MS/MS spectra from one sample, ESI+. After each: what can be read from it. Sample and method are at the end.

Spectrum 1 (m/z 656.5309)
{"mz": [89.059, 90.062, 99.116, 113.130, 117.091, 133.085, 177.114, 188.103, 221.136, 313.318, 347.219, 357.342, 595.471, 639.502, 640.509, 653.448, 654.430, 656.531], "intensity": [19, 3, 5, 3, 4, 11, 13, 3, 5, 3, 4, 5, 3, 30, 16, 3, 9, 100], "label": ["", "", "C7H15+", "", "C6H13O2+", "", "", "", "", "", "C21H31O4+", "", "", "C34H71O10+ (loss of NH3)", "", "", "", "C34H74NO10+ (precursor)"]}
Annotation: Ion formula C34H74NO10+; adduct and structure open. Class: Organooxygen compounds. Observed at 7.7 min.

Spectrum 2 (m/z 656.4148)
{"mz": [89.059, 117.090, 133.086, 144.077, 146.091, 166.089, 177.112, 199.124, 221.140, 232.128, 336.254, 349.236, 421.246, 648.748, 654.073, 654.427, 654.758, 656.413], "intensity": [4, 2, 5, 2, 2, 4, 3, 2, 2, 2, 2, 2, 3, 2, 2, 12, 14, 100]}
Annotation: Unknown. Observed at 7.7 min.

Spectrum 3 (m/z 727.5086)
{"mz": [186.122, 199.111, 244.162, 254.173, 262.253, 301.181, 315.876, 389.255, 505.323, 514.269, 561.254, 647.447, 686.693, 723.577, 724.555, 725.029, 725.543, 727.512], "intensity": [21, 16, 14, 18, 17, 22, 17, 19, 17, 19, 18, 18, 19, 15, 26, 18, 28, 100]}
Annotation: Unassigned. Observed at 9.1 min.

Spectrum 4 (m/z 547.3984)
{"mz": [113.135, 193.012, 194.014, 211.093, 227.923, 239.148, 257.149, 298.350, 305.138, 305.261, 306.142, 323.148, 324.161, 518.967, 544.290, 544.485, 545.369, 545.402], "intensity": [7, 52, 6, 8, 7, 8, 7, 24, 100, 8, 30, 15, 8, 7, 7, 10, 16, 15], "label": ["", "C9H5O5+", "", "", "", "C10H23O6+", "", "", "C17H21O5+", "", "", "C17H23O6+", "", "", "", "", "", ""]}
Annotation: Likely formula C33H54O6 ([M+H]+, ion C33H55O6+). Class: Benzene and substituted derivatives. Observed at 9.6 min.
Structure candidates for C33H54O6 [M+H]+, most likely first: Tris(2-ethylhexyl)trimellitate, CCCCC(CC)COC(=O)c1ccc(C(=O)OCC(CC)CCCC)c(C(=O)OCC(CC)CCCC)c1 (30%) | trioctyl benzene-1,2,4-tricarboxylate, CCCCCCCCOC(=O)c1ccc(C(=O)OCCCCCCCC)c(C(=O)OCCCCCCCC)c1 (26%) | CCCCCC(C)COC(=O)c1ccc(C(=O)OCCC(C)CCCC)c(C(=O)OCCCCC(C)CC)c1 (3%) | tris(2-methylheptyl) benzene-1,2,4-tricarboxylate, CCCCCC(C)COC(=O)c1ccc(C(=O)OCC(C)CCCCC)c(C(=O)OCC(C)CCCCC)c1 (3%) | none of these (38%)
